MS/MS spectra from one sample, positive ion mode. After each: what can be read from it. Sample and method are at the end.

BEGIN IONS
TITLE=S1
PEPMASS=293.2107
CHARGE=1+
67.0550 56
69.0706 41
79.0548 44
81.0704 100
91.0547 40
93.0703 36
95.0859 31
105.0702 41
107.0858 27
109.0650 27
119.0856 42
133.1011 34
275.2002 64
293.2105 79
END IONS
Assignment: Ion formula C18H29O3+; adduct and structure open. Likely class: Fatty Acyls. Confidence 1.00. CE 27.5.
Peaks:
- 67.0550 C5H7+
- 69.0706 C5H9+
- 79.0548 C6H7+
- 81.0704 C6H9+
- 91.0547 C7H7+
- 93.0703 C7H9+
- 95.0859 C7H11+ (loss of C11H18O3)
- 105.0702 C8H9+ (loss of C10H20O3)
- 107.0858 C8H11+ (loss of C10H18O3)
- 109.0650 C7H9O+ (loss of C11H20O2)
- 119.0856 C9H11+ (loss of C9H18O3)
- 133.1011 C10H13+ (loss of C8H16O3)
- 275.2002 C18H27O2+ (loss of H2O)
- 293.2105 C18H29O3+ precursor

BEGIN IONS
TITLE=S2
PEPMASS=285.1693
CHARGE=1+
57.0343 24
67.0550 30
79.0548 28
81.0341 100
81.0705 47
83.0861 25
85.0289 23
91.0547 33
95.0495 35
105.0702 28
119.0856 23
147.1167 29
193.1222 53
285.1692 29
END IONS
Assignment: Likely formula C15H24O5 ([M+H]+, ion C15H25O5+). Likely class: Fatty Acyls. Confidence 0.73. CE 27.5.
Peaks:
- 57.0343 C3H5O+
- 67.0550 C5H7+
- 79.0548 C6H7+
- 81.0341 C5H5O+
- 81.0705 C6H9+
- 83.0861 C6H11+
- 85.0289 C4H5O2+
- 91.0547 C7H7+ (loss of C8H18O5)
- 95.0495 C6H7O+ (loss of C9H18O4)
- 105.0702 C8H9+ (loss of C7H16O5)
- 119.0856 C9H11+ (loss of C6H14O5)
- 147.1167 C11H15+ (loss of C4H10O5)
- 193.1222 C12H17O2+ (loss of C3H8O3)
- 285.1692 C15H25O5+ precursor
Structure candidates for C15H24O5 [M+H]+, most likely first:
- O=C(CCCCCCCc1ccco1)OCC(O)CO (in silico) (0.11)
- CCC=CCC1C(=O)CCC1CC(=O)OCC(O)CO (0.10)
- not listed (0.79)

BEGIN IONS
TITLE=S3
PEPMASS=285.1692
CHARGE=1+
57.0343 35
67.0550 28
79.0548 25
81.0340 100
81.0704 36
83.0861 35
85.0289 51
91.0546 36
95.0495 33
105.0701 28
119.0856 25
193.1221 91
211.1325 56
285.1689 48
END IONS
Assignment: Likely formula C15H24O5 ([M+H]+, ion C15H25O5+). Likely class: Fatty Acyls. Confidence 0.73. CE 27.5.
Peaks:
- 57.0343 C3H5O+
- 67.0550 C5H7+
- 79.0548 C6H7+
- 81.0340 C5H5O+
- 81.0704 C6H9+
- 83.0861 C6H11+
- 85.0289 C4H5O2+
- 91.0546 C7H7+ (loss of C8H18O5)
- 95.0495 C6H7O+ (loss of C9H18O4)
- 105.0701 C8H9+ (loss of C7H16O5)
- 119.0856 C9H11+ (loss of C6H14O5)
- 193.1221 C12H17O2+ (loss of C3H8O3)
- 211.1325 C12H19O3+ (loss of C3H6O2)
- 285.1689 C15H25O5+ precursor
Structure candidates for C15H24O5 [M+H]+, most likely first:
- O=C(CCCCCCCc1ccco1)OCC(O)CO (in silico) (0.11)
- CCC=CCC1C(=O)CCC1CC(=O)OCC(O)CO (0.10)
- not listed (0.79)

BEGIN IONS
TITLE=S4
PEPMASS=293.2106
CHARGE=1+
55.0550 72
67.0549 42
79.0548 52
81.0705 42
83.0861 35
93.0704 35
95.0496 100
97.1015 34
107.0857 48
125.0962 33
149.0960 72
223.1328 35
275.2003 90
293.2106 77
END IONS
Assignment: Ion formula C18H29O3+; adduct and structure open. Confidence 1.00. CE 27.5.
Peaks:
- 55.0550 C4H7+
- 67.0549 C5H7+
- 79.0548 C6H7+
- 81.0705 C6H9+
- 83.0861 C6H11+
- 93.0704 C7H9+
- 95.0496 C6H7O+ (loss of C12H22O2)
- 97.1015 C7H13+ (loss of C11H16O3)
- 107.0857 C8H11+ (loss of C10H18O3)
- 125.0962 C8H13O+ (loss of C10H16O2)
- 149.0960 C10H13O+ (loss of C8H16O2)
- 223.1328 C13H19O3+ (loss of C5H10)
- 275.2003 C18H27O2+ (loss of H2O)
- 293.2106 C18H29O3+ precursor

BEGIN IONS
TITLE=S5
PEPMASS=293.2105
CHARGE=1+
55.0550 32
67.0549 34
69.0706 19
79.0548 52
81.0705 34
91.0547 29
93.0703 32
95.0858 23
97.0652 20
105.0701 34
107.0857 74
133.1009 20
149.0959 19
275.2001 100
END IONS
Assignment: Ion formula C18H29O3+; adduct and structure open. Confidence 0.99. CE 27.5.
Peaks:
- 55.0550 C4H7+
- 67.0549 C5H7+
- 69.0706 C5H9+
- 79.0548 C6H7+
- 81.0705 C6H9+
- 91.0547 C7H7+
- 93.0703 C7H9+
- 95.0858 C7H11+ (loss of C11H18O3)
- 97.0652 C6H9O+ (loss of C12H20O2)
- 105.0701 C8H9+ (loss of C10H20O3)
- 107.0857 C8H11+ (loss of C10H18O3)
- 133.1009 C10H13+ (loss of C8H16O3)
- 149.0959 C10H13O+ (loss of C8H16O2)
- 275.2001 C18H27O2+ (loss of H2O)

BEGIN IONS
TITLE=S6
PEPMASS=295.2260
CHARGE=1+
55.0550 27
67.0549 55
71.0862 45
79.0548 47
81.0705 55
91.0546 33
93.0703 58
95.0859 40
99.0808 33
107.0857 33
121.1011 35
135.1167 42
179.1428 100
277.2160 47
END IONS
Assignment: Likely formula C18H30O3 ([M+H]+, ion C18H31O3+). Confidence 0.74. CE 27.5.
Peaks:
- 55.0550 C4H7+
- 67.0549 C5H7+
- 71.0862 C5H11+
- 79.0548 C6H7+
- 81.0705 C6H9+
- 91.0546 C7H7+
- 93.0703 C7H9+
- 95.0859 C7H11+
- 99.0808 C6H11O+ (loss of C12H20O2)
- 107.0857 C8H11+ (loss of C10H20O3)
- 121.1011 C9H13+ (loss of C9H18O3)
- 135.1167 C10H15+ (loss of C8H16O3)
- 179.1428 C12H19O+ (loss of C6H12O2)
- 277.2160 C18H29O2+ (loss of H2O)

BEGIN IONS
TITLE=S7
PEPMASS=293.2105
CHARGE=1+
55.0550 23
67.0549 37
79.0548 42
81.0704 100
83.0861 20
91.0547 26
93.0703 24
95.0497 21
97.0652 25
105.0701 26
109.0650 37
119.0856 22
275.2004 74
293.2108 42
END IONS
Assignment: Ion formula C18H29O3+; adduct and structure open. Likely class: Fatty Acyls. Confidence 1.00. CE 27.5.
Peaks:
- 55.0550 C4H7+
- 67.0549 C5H7+
- 79.0548 C6H7+
- 81.0704 C6H9+
- 83.0861 C6H11+
- 91.0547 C7H7+
- 93.0703 C7H9+
- 95.0497 C6H7O+ (loss of C12H22O2)
- 97.0652 C6H9O+ (loss of C12H20O2)
- 105.0701 C8H9+ (loss of C10H20O3)
- 109.0650 C7H9O+ (loss of C11H20O2)
- 119.0856 C9H11+ (loss of C9H18O3)
- 275.2004 C18H27O2+ (loss of H2O)
- 293.2108 C18H29O3+ precursor

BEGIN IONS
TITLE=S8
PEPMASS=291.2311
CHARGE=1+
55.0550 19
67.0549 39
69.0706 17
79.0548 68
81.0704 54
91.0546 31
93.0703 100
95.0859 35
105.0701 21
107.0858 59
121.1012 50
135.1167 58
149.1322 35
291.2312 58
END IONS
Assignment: Ion formula C19H31O2+; adduct and structure open. Likely class: Fatty Acyls. Confidence 1.00. CE 27.5.
Peaks:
- 55.0550 C4H7+
- 67.0549 C5H7+
- 69.0706 C5H9+
- 79.0548 C6H7+
- 81.0704 C6H9+
- 91.0546 C7H7+
- 93.0703 C7H9+ (loss of C12H22O2)
- 95.0859 C7H11+ (loss of C12H20O2)
- 105.0701 C8H9+ (loss of C11H22O2)
- 107.0858 C8H11+ (loss of C11H20O2)
- 121.1012 C9H13+ (loss of C10H18O2)
- 135.1167 C10H15+ (loss of C9H16O2)
- 149.1322 C11H17+ (loss of C8H14O2)
- 291.2312 C19H31O2+ precursor

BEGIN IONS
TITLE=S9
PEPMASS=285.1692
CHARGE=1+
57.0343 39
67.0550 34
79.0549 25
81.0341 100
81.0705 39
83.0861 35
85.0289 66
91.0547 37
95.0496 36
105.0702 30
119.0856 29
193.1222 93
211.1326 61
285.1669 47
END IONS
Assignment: Likely formula C15H24O5 ([M+H]+, ion C15H25O5+). Likely class: Fatty Acyls. Confidence 0.73. CE 27.5.
Peaks:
- 57.0343 C3H5O+
- 67.0550 C5H7+
- 79.0549 C6H7+
- 81.0341 C5H5O+
- 81.0705 C6H9+
- 83.0861 C6H11+
- 85.0289 C4H5O2+
- 91.0547 C7H7+ (loss of C8H18O5)
- 95.0496 C6H7O+ (loss of C9H18O4)
- 105.0702 C8H9+ (loss of C7H16O5)
- 119.0856 C9H11+ (loss of C6H14O5)
- 193.1222 C12H17O2+ (loss of C3H8O3)
- 211.1326 C12H19O3+ (loss of C3H6O2)
- 285.1669 C15H25O5+ precursor
Structure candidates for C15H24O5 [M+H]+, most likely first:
- O=C(CCCCCCCc1ccco1)OCC(O)CO (in silico) (0.11)
- CCC=CCC1C(=O)CCC1CC(=O)OCC(O)CO (0.10)
- not listed (0.79)

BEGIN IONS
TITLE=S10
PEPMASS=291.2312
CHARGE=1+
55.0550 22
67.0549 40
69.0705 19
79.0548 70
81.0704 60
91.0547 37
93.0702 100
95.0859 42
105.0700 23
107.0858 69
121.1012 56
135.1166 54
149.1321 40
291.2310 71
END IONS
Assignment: Ion formula C19H31O2+; adduct and structure open. Likely class: Fatty Acyls. Confidence 1.00. CE 27.5.
Peaks:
- 55.0550 C4H7+
- 67.0549 C5H7+
- 69.0705 C5H9+
- 79.0548 C6H7+
- 81.0704 C6H9+
- 91.0547 C7H7+
- 93.0702 C7H9+ (loss of C12H22O2)
- 95.0859 C7H11+ (loss of C12H20O2)
- 105.0700 C8H9+ (loss of C11H22O2)
- 107.0858 C8H11+ (loss of C11H20O2)
- 121.1012 C9H13+ (loss of C10H18O2)
- 135.1166 C10H15+ (loss of C9H16O2)
- 149.1321 C11H17+ (loss of C8H14O2)
- 291.2310 C19H31O2+ precursor

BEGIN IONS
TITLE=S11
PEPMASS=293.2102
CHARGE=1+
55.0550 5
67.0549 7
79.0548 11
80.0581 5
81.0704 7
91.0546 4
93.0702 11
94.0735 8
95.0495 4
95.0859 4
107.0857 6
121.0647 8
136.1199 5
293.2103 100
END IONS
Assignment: Ion formula C18H29O3+; adduct and structure open. Confidence 0.97. CE 27.5.
Peaks:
- 55.0550 C4H7+
- 67.0549 C5H7+
- 79.0548 C6H7+
- 81.0704 C6H9+
- 91.0546 C7H7+
- 93.0702 C7H9+
- 95.0495 C6H7O+ (loss of C12H22O2)
- 95.0859 C7H11+ (loss of C11H18O3)
- 107.0857 C8H11+ (loss of C10H18O3)
- 121.0647 C8H9O+ (loss of C10H20O2)
- 293.2103 C18H29O3+ precursor

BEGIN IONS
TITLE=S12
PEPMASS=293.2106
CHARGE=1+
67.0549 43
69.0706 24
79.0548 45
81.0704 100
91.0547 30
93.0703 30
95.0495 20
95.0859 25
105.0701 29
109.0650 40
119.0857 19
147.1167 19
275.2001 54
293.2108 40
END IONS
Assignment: Ion formula C18H29O3+; adduct and structure open. Likely class: Fatty Acyls. Confidence 1.00. CE 27.5.
Peaks:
- 67.0549 C5H7+
- 69.0706 C5H9+
- 79.0548 C6H7+
- 81.0704 C6H9+
- 91.0547 C7H7+
- 93.0703 C7H9+
- 95.0495 C6H7O+ (loss of C12H22O2)
- 95.0859 C7H11+ (loss of C11H18O3)
- 105.0701 C8H9+ (loss of C10H20O3)
- 109.0650 C7H9O+ (loss of C11H20O2)
- 119.0857 C9H11+ (loss of C9H18O3)
- 147.1167 C11H15+ (loss of C7H14O3)
- 275.2001 C18H27O2+ (loss of H2O)
- 293.2108 C18H29O3+ precursor

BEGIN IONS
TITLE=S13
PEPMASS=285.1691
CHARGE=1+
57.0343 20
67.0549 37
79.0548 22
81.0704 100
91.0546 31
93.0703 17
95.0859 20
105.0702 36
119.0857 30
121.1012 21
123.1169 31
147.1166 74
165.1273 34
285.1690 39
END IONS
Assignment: Ion formula C15H25O5+; adduct and structure open. Confidence 0.99. CE 27.5.
Peaks:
- 57.0343 C3H5O+
- 67.0549 C5H7+
- 79.0548 C6H7+
- 81.0704 C6H9+
- 91.0546 C7H7+ (loss of C8H18O5)
- 93.0703 C7H9+ (loss of C8H16O5)
- 95.0859 C7H11+ (loss of C8H14O5)
- 105.0702 C8H9+ (loss of C7H16O5)
- 119.0857 C9H11+ (loss of C6H14O5)
- 121.1012 C9H13+ (loss of C6H12O5)
- 123.1169 C9H15+ (loss of C6H10O5)
- 147.1166 C11H15+ (loss of C4H10O5)
- 165.1273 C11H17O+ (loss of C4H8O4)
- 285.1690 C15H25O5+ precursor

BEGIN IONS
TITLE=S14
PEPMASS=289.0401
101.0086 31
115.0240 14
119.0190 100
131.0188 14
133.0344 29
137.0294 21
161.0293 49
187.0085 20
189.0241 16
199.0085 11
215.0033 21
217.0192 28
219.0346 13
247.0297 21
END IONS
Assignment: No confident match or formula. CE 27.5.

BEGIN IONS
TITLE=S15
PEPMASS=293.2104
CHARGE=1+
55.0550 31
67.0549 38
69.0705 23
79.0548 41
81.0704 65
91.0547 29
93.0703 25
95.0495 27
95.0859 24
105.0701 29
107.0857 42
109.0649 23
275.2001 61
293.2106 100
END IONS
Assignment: Ion formula C18H29O3+; adduct and structure open. Likely class: Fatty Acyls. Confidence 1.00. CE 27.5.
Peaks:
- 55.0550 C4H7+
- 67.0549 C5H7+
- 69.0705 C5H9+
- 79.0548 C6H7+
- 81.0704 C6H9+
- 91.0547 C7H7+
- 93.0703 C7H9+
- 95.0495 C6H7O+ (loss of C12H22O2)
- 95.0859 C7H11+ (loss of C11H18O3)
- 105.0701 C8H9+ (loss of C10H20O3)
- 107.0857 C8H11+ (loss of C10H18O3)
- 109.0649 C7H9O+ (loss of C11H20O2)
- 275.2001 C18H27O2+ (loss of H2O)
- 293.2106 C18H29O3+ precursor

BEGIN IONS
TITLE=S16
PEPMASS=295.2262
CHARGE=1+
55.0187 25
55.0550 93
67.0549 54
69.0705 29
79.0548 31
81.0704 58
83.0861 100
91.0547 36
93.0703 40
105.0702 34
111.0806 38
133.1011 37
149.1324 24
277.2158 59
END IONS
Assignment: Ion formula C18H31O3+; adduct and structure open. Confidence 1.00. CE 27.5.
Peaks:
- 55.0187 C3H3O+
- 55.0550 C4H7+
- 67.0549 C5H7+
- 69.0705 C5H9+
- 79.0548 C6H7+
- 81.0704 C6H9+
- 83.0861 C6H11+
- 91.0547 C7H7+
- 93.0703 C7H9+
- 105.0702 C8H9+ (loss of C10H22O3)
- 111.0806 C7H11O+ (loss of C11H20O2)
- 133.1011 C10H13+ (loss of C8H18O3)
- 149.1324 C11H17+ (loss of C7H14O3)
- 277.2158 C18H29O2+ (loss of H2O)

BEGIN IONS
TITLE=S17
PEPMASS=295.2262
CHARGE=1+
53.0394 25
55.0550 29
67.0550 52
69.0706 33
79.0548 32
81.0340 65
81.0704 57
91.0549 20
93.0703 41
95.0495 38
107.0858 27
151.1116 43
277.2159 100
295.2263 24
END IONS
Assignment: Ion formula C18H31O3+; adduct and structure open. Confidence 1.00. CE 27.5.
Peaks:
- 53.0394 C4H5+
- 55.0550 C4H7+
- 67.0550 C5H7+
- 69.0706 C5H9+
- 79.0548 C6H7+
- 81.0340 C5H5O+
- 81.0704 C6H9+
- 91.0549 C7H7+
- 93.0703 C7H9+
- 95.0495 C6H7O+
- 107.0858 C8H11+ (loss of C10H20O3)
- 151.1116 C10H15O+ (loss of C8H16O2)
- 277.2159 C18H29O2+ (loss of H2O)
- 295.2263 C18H31O3+ precursor

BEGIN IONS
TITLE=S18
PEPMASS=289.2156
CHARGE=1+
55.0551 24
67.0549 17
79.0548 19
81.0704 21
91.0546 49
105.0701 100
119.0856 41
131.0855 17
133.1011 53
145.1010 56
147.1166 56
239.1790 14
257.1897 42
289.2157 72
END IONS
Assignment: Ion formula C19H29O2+; adduct and structure open. Confidence 1.00. CE 27.5.
Peaks:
- 55.0551 C4H7+
- 67.0549 C5H7+
- 79.0548 C6H7+
- 81.0704 C6H9+
- 91.0546 C7H7+ (loss of C12H22O2)
- 105.0701 C8H9+ (loss of C11H20O2)
- 119.0856 C9H11+ (loss of C10H18O2)
- 131.0855 C10H11+ (loss of C9H18O2)
- 133.1011 C10H13+ (loss of C9H16O2)
- 145.1010 C11H13+ (loss of C8H16O2)
- 147.1166 C11H15+ (loss of C8H14O2)
- 239.1790 C18H23+ (loss of CH6O2)
- 257.1897 C18H25O+ (loss of CH4O)
- 289.2157 C19H29O2+ precursor

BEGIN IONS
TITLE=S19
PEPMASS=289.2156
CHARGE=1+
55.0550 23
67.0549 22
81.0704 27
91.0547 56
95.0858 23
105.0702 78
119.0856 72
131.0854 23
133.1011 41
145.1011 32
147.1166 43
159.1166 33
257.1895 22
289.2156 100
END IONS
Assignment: Ion formula C19H29O2+; adduct and structure open. Confidence 1.00. CE 27.5.
Peaks:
- 55.0550 C4H7+
- 67.0549 C5H7+
- 81.0704 C6H9+
- 91.0547 C7H7+ (loss of C12H22O2)
- 95.0858 C7H11+ (loss of C12H18O2)
- 105.0702 C8H9+ (loss of C11H20O2)
- 119.0856 C9H11+ (loss of C10H18O2)
- 131.0854 C10H11+ (loss of C9H18O2)
- 133.1011 C10H13+ (loss of C9H16O2)
- 145.1011 C11H13+ (loss of C8H16O2)
- 147.1166 C11H15+ (loss of C8H14O2)
- 159.1166 C12H15+ (loss of C7H14O2)
- 257.1895 C18H25O+ (loss of CH4O)
- 289.2156 C19H29O2+ precursor

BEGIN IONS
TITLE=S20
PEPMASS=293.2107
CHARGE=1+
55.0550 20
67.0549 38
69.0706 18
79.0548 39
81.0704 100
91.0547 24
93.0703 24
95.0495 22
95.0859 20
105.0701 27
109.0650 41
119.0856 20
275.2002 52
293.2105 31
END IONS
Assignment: Ion formula C18H29O3+; adduct and structure open. Likely class: Fatty Acyls. Confidence 1.00. CE 27.5.
Peaks:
- 55.0550 C4H7+
- 67.0549 C5H7+
- 69.0706 C5H9+
- 79.0548 C6H7+
- 81.0704 C6H9+
- 91.0547 C7H7+
- 93.0703 C7H9+
- 95.0495 C6H7O+ (loss of C12H22O2)
- 95.0859 C7H11+ (loss of C11H18O3)
- 105.0701 C8H9+ (loss of C10H20O3)
- 109.0650 C7H9O+ (loss of C11H20O2)
- 119.0856 C9H11+ (loss of C9H18O3)
- 275.2002 C18H27O2+ (loss of H2O)
- 293.2105 C18H29O3+ precursor

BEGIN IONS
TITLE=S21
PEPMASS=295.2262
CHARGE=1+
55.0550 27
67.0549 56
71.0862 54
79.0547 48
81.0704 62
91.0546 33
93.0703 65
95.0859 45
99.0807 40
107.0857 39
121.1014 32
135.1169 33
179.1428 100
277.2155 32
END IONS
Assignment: Likely formula C18H30O3 ([M+H]+, ion C18H31O3+). Confidence 0.74. CE 27.5.
Peaks:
- 55.0550 C4H7+
- 67.0549 C5H7+
- 71.0862 C5H11+
- 79.0547 C6H7+
- 81.0704 C6H9+
- 91.0546 C7H7+
- 93.0703 C7H9+
- 95.0859 C7H11+
- 99.0807 C6H11O+ (loss of C12H20O2)
- 107.0857 C8H11+ (loss of C10H20O3)
- 121.1014 C9H13+ (loss of C9H18O3)
- 135.1169 C10H15+ (loss of C8H16O3)
- 179.1428 C12H19O+ (loss of C6H12O2)

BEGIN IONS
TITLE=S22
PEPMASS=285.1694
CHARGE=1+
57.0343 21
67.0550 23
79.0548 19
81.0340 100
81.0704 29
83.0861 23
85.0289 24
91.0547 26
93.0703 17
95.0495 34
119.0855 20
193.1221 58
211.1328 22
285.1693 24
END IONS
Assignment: Likely formula C15H24O5 ([M+H]+, ion C15H25O5+). Likely class: Fatty Acyls. Confidence 0.73. CE 27.5.
Peaks:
- 57.0343 C3H5O+
- 67.0550 C5H7+
- 79.0548 C6H7+
- 81.0340 C5H5O+
- 81.0704 C6H9+
- 83.0861 C6H11+
- 85.0289 C4H5O2+
- 91.0547 C7H7+ (loss of C8H18O5)
- 93.0703 C7H9+ (loss of C8H16O5)
- 95.0495 C6H7O+ (loss of C9H18O4)
- 119.0855 C9H11+ (loss of C6H14O5)
- 193.1221 C12H17O2+ (loss of C3H8O3)
- 211.1328 C12H19O3+ (loss of C3H6O2)
- 285.1693 C15H25O5+ precursor
Structure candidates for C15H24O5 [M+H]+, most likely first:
- O=C(CCCCCCCc1ccco1)OCC(O)CO (in silico) (0.11)
- CCC=CCC1C(=O)CCC1CC(=O)OCC(O)CO (0.10)
- not listed (0.79)

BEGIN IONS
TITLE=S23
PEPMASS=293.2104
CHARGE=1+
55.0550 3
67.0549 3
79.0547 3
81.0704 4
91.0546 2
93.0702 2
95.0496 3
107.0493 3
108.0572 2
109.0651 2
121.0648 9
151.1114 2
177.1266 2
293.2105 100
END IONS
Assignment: Ion formula C18H29O3+; adduct and structure open. Confidence 1.00. CE 27.5.
Peaks:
- 55.0550 C4H7+
- 67.0549 C5H7+
- 79.0547 C6H7+
- 81.0704 C6H9+
- 91.0546 C7H7+
- 93.0702 C7H9+
- 95.0496 C6H7O+ (loss of C12H22O2)
- 107.0493 C7H7O+ (loss of C11H22O2)
- 108.0572 C7H8O+•
- 109.0651 C7H9O+ (loss of C11H20O2)
- 121.0648 C8H9O+ (loss of C10H20O2)
- 151.1114 C10H15O+ (loss of C8H14O2)
- 177.1266 C12H17O+ (loss of C6H12O2)
- 293.2105 C18H29O3+ precursor

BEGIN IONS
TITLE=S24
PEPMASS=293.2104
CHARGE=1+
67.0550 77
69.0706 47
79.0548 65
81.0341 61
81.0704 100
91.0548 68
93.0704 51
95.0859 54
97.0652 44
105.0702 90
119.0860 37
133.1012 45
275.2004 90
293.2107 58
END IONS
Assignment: Ion formula C18H29O3+; adduct and structure open. Likely class: Fatty Acyls. Confidence 1.00. CE 27.5.
Peaks:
- 67.0550 C5H7+
- 69.0706 C5H9+
- 79.0548 C6H7+
- 81.0341 C5H5O+
- 81.0704 C6H9+
- 91.0548 C7H7+
- 93.0704 C7H9+
- 95.0859 C7H11+ (loss of C11H18O3)
- 97.0652 C6H9O+ (loss of C12H20O2)
- 105.0702 C8H9+ (loss of C10H20O3)
- 119.0860 C9H11+ (loss of C9H18O3)
- 133.1012 C10H13+ (loss of C8H16O3)
- 275.2004 C18H27O2+ (loss of H2O)
- 293.2107 C18H29O3+ precursor

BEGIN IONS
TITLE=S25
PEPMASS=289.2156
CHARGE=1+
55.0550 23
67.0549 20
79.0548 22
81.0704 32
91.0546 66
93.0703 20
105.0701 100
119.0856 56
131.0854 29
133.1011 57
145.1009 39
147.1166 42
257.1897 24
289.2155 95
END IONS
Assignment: Ion formula C19H29O2+; adduct and structure open. Confidence 1.00. CE 27.5.
Peaks:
- 55.0550 C4H7+
- 67.0549 C5H7+
- 79.0548 C6H7+
- 81.0704 C6H9+
- 91.0546 C7H7+ (loss of C12H22O2)
- 93.0703 C7H9+ (loss of C12H20O2)
- 105.0701 C8H9+ (loss of C11H20O2)
- 119.0856 C9H11+ (loss of C10H18O2)
- 131.0854 C10H11+ (loss of C9H18O2)
- 133.1011 C10H13+ (loss of C9H16O2)
- 145.1009 C11H13+ (loss of C8H16O2)
- 147.1166 C11H15+ (loss of C8H14O2)
- 257.1897 C18H25O+ (loss of CH4O)
- 289.2155 C19H29O2+ precursor

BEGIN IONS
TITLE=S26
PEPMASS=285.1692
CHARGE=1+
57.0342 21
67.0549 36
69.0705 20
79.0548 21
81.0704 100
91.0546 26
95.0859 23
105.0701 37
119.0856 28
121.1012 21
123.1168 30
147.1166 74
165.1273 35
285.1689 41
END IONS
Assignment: Ion formula C15H25O5+; adduct and structure open. Confidence 0.99. CE 27.5.
Peaks:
- 57.0342 C3H5O+
- 67.0549 C5H7+
- 69.0705 C5H9+
- 79.0548 C6H7+
- 81.0704 C6H9+
- 91.0546 C7H7+ (loss of C8H18O5)
- 95.0859 C7H11+ (loss of C8H14O5)
- 105.0701 C8H9+ (loss of C7H16O5)
- 119.0856 C9H11+ (loss of C6H14O5)
- 121.1012 C9H13+ (loss of C6H12O5)
- 123.1168 C9H15+ (loss of C6H10O5)
- 147.1166 C11H15+ (loss of C4H10O5)
- 165.1273 C11H17O+ (loss of C4H8O4)
- 285.1689 C15H25O5+ precursor

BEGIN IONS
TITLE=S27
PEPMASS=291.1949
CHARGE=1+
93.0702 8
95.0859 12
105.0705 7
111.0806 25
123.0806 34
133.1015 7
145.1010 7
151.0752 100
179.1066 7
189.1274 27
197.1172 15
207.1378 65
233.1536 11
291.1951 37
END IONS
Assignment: Ion formula C18H27O3+; adduct and structure open. Confidence 0.99. CE 27.5.
Peaks:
- 93.0702 C7H9+ (loss of C11H18O3)
- 95.0859 C7H11+ (loss of C11H16O3)
- 105.0705 C8H9+ (loss of C10H18O3)
- 111.0806 C7H11O+ (loss of C11H16O2)
- 123.0806 C8H11O+ (loss of C10H16O2)
- 133.1015 C10H13+ (loss of C8H14O3)
- 145.1010 C11H13+ (loss of C7H14O3)
- 151.0752 C9H11O2+ (loss of C9H16O)
- 179.1066 C11H15O2+ (loss of C7H12O)
- 189.1274 C13H17O+ (loss of C5H10O2)
- 197.1172 C11H17O3+ (loss of C7H10)
- 207.1378 C13H19O2+ (loss of C5H8O)
- 233.1536 C15H21O2+ (loss of C3H6O)
- 291.1951 C18H27O3+ precursor

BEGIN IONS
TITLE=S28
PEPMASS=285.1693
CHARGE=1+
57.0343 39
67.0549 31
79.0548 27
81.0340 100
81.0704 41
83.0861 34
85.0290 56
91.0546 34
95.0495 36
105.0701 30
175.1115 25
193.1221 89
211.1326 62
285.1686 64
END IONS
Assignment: Likely formula C15H24O5 ([M+H]+, ion C15H25O5+). Likely class: Fatty Acyls. Confidence 0.73. CE 27.5.
Peaks:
- 57.0343 C3H5O+
- 67.0549 C5H7+
- 79.0548 C6H7+
- 81.0340 C5H5O+
- 81.0704 C6H9+
- 83.0861 C6H11+
- 85.0290 C4H5O2+
- 91.0546 C7H7+ (loss of C8H18O5)
- 95.0495 C6H7O+ (loss of C9H18O4)
- 105.0701 C8H9+ (loss of C7H16O5)
- 175.1115 C12H15O+ (loss of C3H10O4)
- 193.1221 C12H17O2+ (loss of C3H8O3)
- 211.1326 C12H19O3+ (loss of C3H6O2)
- 285.1686 C15H25O5+ precursor
Structure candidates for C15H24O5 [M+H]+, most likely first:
- O=C(CCCCCCCc1ccco1)OCC(O)CO (in silico) (0.11)
- CCC=CCC1C(=O)CCC1CC(=O)OCC(O)CO (0.10)
- not listed (0.79)

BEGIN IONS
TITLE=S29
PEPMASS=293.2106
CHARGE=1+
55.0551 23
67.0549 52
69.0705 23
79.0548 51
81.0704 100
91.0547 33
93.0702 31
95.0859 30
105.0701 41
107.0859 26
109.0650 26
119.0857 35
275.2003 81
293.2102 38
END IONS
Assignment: Ion formula C18H29O3+; adduct and structure open. Likely class: Fatty Acyls. Confidence 1.00. CE 27.5.
Peaks:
- 55.0551 C4H7+
- 67.0549 C5H7+
- 69.0705 C5H9+
- 79.0548 C6H7+
- 81.0704 C6H9+
- 91.0547 C7H7+
- 93.0702 C7H9+
- 95.0859 C7H11+ (loss of C11H18O3)
- 105.0701 C8H9+ (loss of C10H20O3)
- 107.0859 C8H11+ (loss of C10H18O3)
- 109.0650 C7H9O+ (loss of C11H20O2)
- 119.0857 C9H11+ (loss of C9H18O3)
- 275.2003 C18H27O2+ (loss of H2O)
- 293.2102 C18H29O3+ precursor

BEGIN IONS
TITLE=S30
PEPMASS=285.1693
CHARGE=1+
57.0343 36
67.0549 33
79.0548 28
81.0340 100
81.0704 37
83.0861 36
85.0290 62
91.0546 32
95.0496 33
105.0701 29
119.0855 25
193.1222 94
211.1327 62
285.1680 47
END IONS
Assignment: Likely formula C15H24O5 ([M+H]+, ion C15H25O5+). Likely class: Fatty Acyls. Confidence 0.73. CE 27.5.
Peaks:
- 57.0343 C3H5O+
- 67.0549 C5H7+
- 79.0548 C6H7+
- 81.0340 C5H5O+
- 81.0704 C6H9+
- 83.0861 C6H11+
- 85.0290 C4H5O2+
- 91.0546 C7H7+ (loss of C8H18O5)
- 95.0496 C6H7O+ (loss of C9H18O4)
- 105.0701 C8H9+ (loss of C7H16O5)
- 119.0855 C9H11+ (loss of C6H14O5)
- 193.1222 C12H17O2+ (loss of C3H8O3)
- 211.1327 C12H19O3+ (loss of C3H6O2)
- 285.1680 C15H25O5+ precursor
Structure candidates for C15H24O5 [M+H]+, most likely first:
- O=C(CCCCCCCc1ccco1)OCC(O)CO (in silico) (0.11)
- CCC=CCC1C(=O)CCC1CC(=O)OCC(O)CO (0.10)
- not listed (0.79)

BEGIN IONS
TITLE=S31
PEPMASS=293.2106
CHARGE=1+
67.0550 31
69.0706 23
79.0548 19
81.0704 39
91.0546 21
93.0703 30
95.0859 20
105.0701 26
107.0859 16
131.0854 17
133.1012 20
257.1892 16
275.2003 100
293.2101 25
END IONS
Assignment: Likely formula C18H28O3 ([M+H]+, ion C18H29O3+). Likely class: Fatty Acyls. Confidence 0.82. CE 27.5.
Peaks:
- 67.0550 C5H7+
- 69.0706 C5H9+
- 79.0548 C6H7+
- 81.0704 C6H9+
- 91.0546 C7H7+
- 93.0703 C7H9+
- 95.0859 C7H11+ (loss of C11H18O3)
- 105.0701 C8H9+ (loss of C10H20O3)
- 107.0859 C8H11+ (loss of C10H18O3)
- 131.0854 C10H11+ (loss of C8H18O3)
- 133.1012 C10H13+ (loss of C8H16O3)
- 275.2003 C18H27O2+ (loss of H2O)
- 293.2101 C18H29O3+ precursor

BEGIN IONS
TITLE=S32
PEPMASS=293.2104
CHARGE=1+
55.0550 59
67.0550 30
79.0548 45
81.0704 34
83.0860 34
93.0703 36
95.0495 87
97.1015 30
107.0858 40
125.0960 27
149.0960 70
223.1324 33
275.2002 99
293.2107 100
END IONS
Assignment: Ion formula C18H29O3+; adduct and structure open. Confidence 1.00. CE 27.5.
Peaks:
- 55.0550 C4H7+
- 67.0550 C5H7+
- 79.0548 C6H7+
- 81.0704 C6H9+
- 83.0860 C6H11+
- 93.0703 C7H9+
- 95.0495 C6H7O+ (loss of C12H22O2)
- 97.1015 C7H13+ (loss of C11H16O3)
- 107.0858 C8H11+ (loss of C10H18O3)
- 125.0960 C8H13O+ (loss of C10H16O2)
- 149.0960 C10H13O+ (loss of C8H16O2)
- 223.1324 C13H19O3+ (loss of C5H10)
- 275.2002 C18H27O2+ (loss of H2O)
- 293.2107 C18H29O3+ precursor

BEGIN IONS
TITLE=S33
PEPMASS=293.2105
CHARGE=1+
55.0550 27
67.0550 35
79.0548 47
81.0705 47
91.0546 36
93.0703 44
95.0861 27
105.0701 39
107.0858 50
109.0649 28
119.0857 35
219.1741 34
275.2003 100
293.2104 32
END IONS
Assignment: Ion formula C18H29O3+; adduct and structure open. Likely class: Fatty Acyls. Confidence 1.00. CE 27.5.
Peaks:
- 55.0550 C4H7+
- 67.0550 C5H7+
- 79.0548 C6H7+
- 81.0705 C6H9+
- 91.0546 C7H7+
- 93.0703 C7H9+
- 95.0861 C7H11+ (loss of C11H18O3)
- 105.0701 C8H9+ (loss of C10H20O3)
- 107.0858 C8H11+ (loss of C10H18O3)
- 109.0649 C7H9O+ (loss of C11H20O2)
- 119.0857 C9H11+ (loss of C9H18O3)
- 219.1741 C15H23O+ (loss of C3H6O2)
- 275.2003 C18H27O2+ (loss of H2O)
- 293.2104 C18H29O3+ precursor

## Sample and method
Source given for the study: Bombax ceiba
MS platform: Q Exactive
Dataset: Reference metabolome of Bombax ceiba, several tissues, redundant spectra removed
